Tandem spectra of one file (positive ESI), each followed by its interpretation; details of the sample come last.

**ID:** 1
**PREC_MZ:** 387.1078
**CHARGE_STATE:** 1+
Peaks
173.0584/2612
193.0489/2493 "C10H9O4+"
201.0558/2957
250.0610/2122 "C16H10O3+•"
265.0845/3828 "C17H13O3+"
293.0804/3298 "C18H13O4+ (loss of C2H6O4)"
308.0679/2878 "C18H12O5+•"
311.0525/2383
323.0905/3123 "C19H15O5+ (loss of CH2O2 + H2O)"
326.0783/10000 "C18H14O6+•"
$$$$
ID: C20H19O8+; most likely C20H18O8 as [M+H]+. No structure assigned. Estimated probability 0.97. It comes off at 4.1 min.
Candidates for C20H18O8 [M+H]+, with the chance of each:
DCA-CC, COc1cc(C2Oc3c(OC)cc(C=CC(=O)O)cc3C2C(=O)O)ccc1O, p=0.30
COc1cc(C=C(C(=O)O)C(=Cc2ccc(O)c(OC)c2)C(=O)O)ccc1O, p=0.10
8,5'-Diferulic acid, COc1cc(C=C(C(=O)O)c2cc(C=CC(=O)O)cc(OC)c2O)ccc1O, p=0.08
COc1cc(C=C(C(=O)O)c2c(C=CC(=O)O)ccc(OC)c2O)ccc1O, p=0.07
3,4-bis(4-hydroxy-3-methoxyphenyl)hexa-2,4-dienedioic acid, COc1cc(C(=CC(=O)O)C(=CC(=O)O)c2ccc(O)c(OC)c2)ccc1O, p=0.03
not listed, p=0.42

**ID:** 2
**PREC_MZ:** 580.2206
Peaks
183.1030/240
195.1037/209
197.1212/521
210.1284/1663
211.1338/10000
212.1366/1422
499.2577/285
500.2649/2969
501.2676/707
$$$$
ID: No annotation. It comes off at 4.3 min.

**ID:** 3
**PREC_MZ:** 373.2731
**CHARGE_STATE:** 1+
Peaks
121.1013/1929 "C9H13+"
131.0870/2069
133.1005/2247 "C10H13+"
145.1011/2527 "C11H13+"
147.1166/3882 "C11H15+"
159.1167/5029 "C12H15+"
161.1342/2362
173.1327/2164 "C13H17+"
213.1643/2827 "C16H21+"
355.2622/10000 "C24H35O2+ (loss of H2O)"
$$$$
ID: The ion is C24H37O3+. Estimated probability 1.00. It comes off at 4.6 min.

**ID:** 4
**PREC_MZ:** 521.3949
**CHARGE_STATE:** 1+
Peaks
129.1033/1803
147.1103/2883
197.1208/2502
211.0966/10000 "C11H15O4+"
229.1597/1803
235.1323/3391 "C14H19O3+"
485.3730/6172 "C30H49N2O3+ (loss of 2 H2O)"
486.3808/2469 "C30H50N2O3+•"
503.3836/6138 "C30H51N2O4+ (loss of H2O)"
521.3960/8862 "C30H53N2O5+ (precursor)"
$$$$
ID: The ion is C30H53N2O5+. Estimated probability 0.91. It comes off at 4.8 min.
Candidates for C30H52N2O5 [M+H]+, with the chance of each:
Lys-CDCA, CC(CCC(=O)NC(CCCCN)C(=O)O)C1CCC2C3C(O)CC4CC(O)CCC4(C)C3CCC12C, p=0.07
CCCNC(=O)CCNC(=O)CCC(C)C1CCC2C3C(O)CC4CC(O)CCC4(C)C3CC(O)C12C, p=0.06
CC(CCC(=O)NCCCCCC(=O)NO)C1CCC2C3C(O)CC4CC(O)CCC4(C)C3CCC12C, p=0.05
CC(CCC(=O)NCCCCC(N)C(=O)O)C1CCC2C3CC(O)C4CC(O)CCC4(C)C3CCC12C (in silico), p=0.05
CC(CCC(=O)NCCCCC(N)C(=O)O)C1CCC2C3C(O)CC4CC(O)CCC4(C)C3CCC12C (in silico), p=0.03
not listed, p=0.74

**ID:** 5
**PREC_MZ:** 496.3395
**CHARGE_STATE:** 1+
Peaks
124.9989/394
184.0726/10000 "C5H15NO4P+"
185.0752/412
197.1183/1923
210.0921/397
210.1302/526
211.0972/2340 "C11H15O4+"
211.1349/1914 "C15H17N+•"
212.1375/657
313.2747/526 "C19H37O3+"
$$$$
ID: The ion is C24H51NO7P+. Estimated probability 0.99. It comes off at 6.5 min.

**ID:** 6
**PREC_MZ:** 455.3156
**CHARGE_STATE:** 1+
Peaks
149.0957/10000 "C10H13O+"
171.1156/3408 "C13H15+"
185.1321/6963 "C14H17+"
187.1485/6187 "C14H19+"
191.1443/3284
199.1503/3237
205.1580/4753 "C14H21O+"
231.1371/3367 "C15H19O2+"
409.3056/3655
437.3035/5083 "C29H41O3+ (loss of H2O)"
$$$$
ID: The ion is C29H43O4+. Estimated probability 1.00. It comes off at 6.7 min.

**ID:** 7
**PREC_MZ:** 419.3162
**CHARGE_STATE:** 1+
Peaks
145.1003/5190 "C11H13+"
149.1328/1716 "C11H17+"
161.1309/1448
199.1467/2014
201.1629/1812 "C15H21+"
213.1671/1609
309.2577/10000 "C23H33+"
310.2646/1732 "C23H34+•"
337.2540/1450
355.2622/3862 "C24H35O2+ (loss of C2H8O2)"
$$$$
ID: C26H43O4+; most likely C26H42O4 as [M+H]+. No structure assigned. Estimated probability 0.92. It comes off at 6.9 min.
Candidates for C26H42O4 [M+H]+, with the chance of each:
CCOC(=O)CCC(C)C1CCC2C3CCC4CC(O)CCC4(C)C3CC(=O)C12C (in silico), p=0.12
COC(=O)CCC(C)C1CCC2C3CCC4CC(OC)CCC4(C)C3CC(=O)C12C, p=0.04
not listed, p=0.84

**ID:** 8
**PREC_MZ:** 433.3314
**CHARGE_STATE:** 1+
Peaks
121.1010/856 "C9H13+"
147.1169/1235 "C11H15+"
159.1187/861
161.1331/2289 "C12H17+"
173.1308/1359
255.2114/10000 "C19H27+"
256.2148/1155
273.2228/6890
415.3120/941
431.2741/1583
$$$$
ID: The ion is C27H45O4+. Estimated probability 0.96. It comes off at 7.0 min.
Candidates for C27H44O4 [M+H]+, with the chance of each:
CC1COC(C2(O)OC3CC4C5CCC6CC(O)CCC6(C)C5CCC4(C)C3C2C)C1, p=0.16
Barbourgenin, CC1C2C(CC3C4CCC5CC(O)CCC5(C)C4CCC32C)OC12CCC(CO)CO2, p=0.09
CC1COC2(OC3CC4C5CCC6CC(O)CCC6(C)C5CCC4(C)C3C2C)C(O)C1, p=0.05
CC1COC2(OC3CC4C5CCC6CC(O)CCC6(C)C5CCC4(C)C3C2C)C1CO, p=0.05
not listed, p=0.65

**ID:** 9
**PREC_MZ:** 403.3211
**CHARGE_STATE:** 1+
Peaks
107.0864/3301
135.1171/3508 "C10H15+"
147.1174/6152 "C11H15+"
149.1329/3821 "C11H17+"
159.1161/3586 "C12H15+"
161.1332/3806 "C12H17+"
163.1460/3174
215.1772/4114
321.2616/2734
385.3093/10000 "C26H41O2+ (loss of H2O)"
$$$$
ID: The ion is C26H43O3+. Estimated probability 0.99. It comes off at 7.2 min.

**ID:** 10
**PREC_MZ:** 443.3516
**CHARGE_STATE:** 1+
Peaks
109.1007/3774 "C8H13+"
121.1002/5088 "C9H13+"
133.1002/4800 "C10H13+"
147.1163/3726 "C11H15+"
159.1166/3711 "C12H15+"
161.1315/5630 "C12H17+"
187.1491/4565
189.1635/10000 "C14H21+"
201.1639/5557 "C15H21+"
407.3308/4385
$$$$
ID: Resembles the [M+H]+ spectrum of Soyaspongenol C (CC1(C)C=CC2(C)CCC3(C)C(=CCC4C5(C)CCC(O)C(C)(CO)C5CCC43C)C2C1, m/z 441.3727); the precursor differs by +O -CH2. So [M+H]+ of C29H46O3. The scaffold is a hypothesis. It comes off at 7.5 min.

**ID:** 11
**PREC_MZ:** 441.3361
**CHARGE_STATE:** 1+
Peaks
119.0863/3037 "C9H11+"
133.1028/2822
147.1160/2888 "C11H15+"
161.1320/3601 "C12H17+"
175.1466/3208
189.1640/10000 "C14H21+"
190.1670/3416
205.1580/3623 "C14H21O+"
395.3359/4692
423.3261/3601 "C29H43O2+ (loss of H2O)"
$$$$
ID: The ion is C29H45O3+. Estimated probability 0.99. It comes off at 7.9 min.
Candidates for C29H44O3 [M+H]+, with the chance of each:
1-Norbetulonic acid, C=C(C)C1CCC2(C(=O)O)CCC3(C)C(CCC4C5(C)CC(=O)C(C)(C)C5CCC43C)C12, p=0.15
Pfaffic acid, CC12CCC3(C(=O)O)C(C1)C1=CCC4C5(C)CCC(O)C(C)(C)C5CCC4(C)C1(C)CC23, p=0.06
not listed, p=0.79

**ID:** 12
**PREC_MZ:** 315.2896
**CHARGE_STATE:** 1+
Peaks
93.0710/4678
95.0862/6812 "C7H11+"
97.0999/3923
107.0837/6377
111.0800/4404 "C7H11O+"
121.1017/8447 "C9H13+"
135.1170/8926 "C10H15+"
149.1311/4939
177.1629/3374
247.2427/10000 "C18H31+ (loss of CH8O3)"
$$$$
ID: C19H39O3+; most likely C19H38O3 as [M+H]+. No structure assigned. Likely class: Fatty Acyls. Estimated probability 0.97. It comes off at 8.0 min.

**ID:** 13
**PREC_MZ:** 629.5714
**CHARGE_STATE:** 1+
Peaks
123.1166/1228 "C9H15+"
135.1158/1021 "C10H15+"
163.1486/2686 "C12H19+"
165.1625/1121
191.1787/1148 "C14H23+"
247.2436/9053
265.2524/6807 "C18H33O+"
266.2542/1345
297.2784/10000 "C19H37O2+"
298.2807/2231
$$$$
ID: The ion is C38H77O6+. Likely class: Fatty Acyls. Estimated probability 0.99. It comes off at 8.0 min.

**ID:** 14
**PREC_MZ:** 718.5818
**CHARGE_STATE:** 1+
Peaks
266.2865/1324
267.2906/1220
284.2946/3562 "C18H38NO+"
284.8102/999
302.3062/2225 "C18H40NO2+"
520.5112/1846
521.5044/1024
538.5205/10000 "C34H68NO3+"
539.5198/2177 "C38H67O+"
556.5331/2023
$$$$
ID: C40H80NO9+; most likely C40H79NO9 as [M+H]+. No structure assigned. Estimated probability 0.95. It comes off at 9.4 min.

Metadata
Source: Mus musculus
Mass spectrometer: impact
Study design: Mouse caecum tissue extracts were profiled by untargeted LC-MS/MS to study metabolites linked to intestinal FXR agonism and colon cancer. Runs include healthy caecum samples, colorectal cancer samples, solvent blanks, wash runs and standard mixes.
Extract: methanol-water (1:1)
Material: caecum tissue
Method: C18 RP-UHPLC, Bruker Maxis Impact, positive ESI
Health: healthy
Project: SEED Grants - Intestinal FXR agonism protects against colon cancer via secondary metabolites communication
Tags: SEED Grants, Mouse, GNPS, Metabolomics
Repository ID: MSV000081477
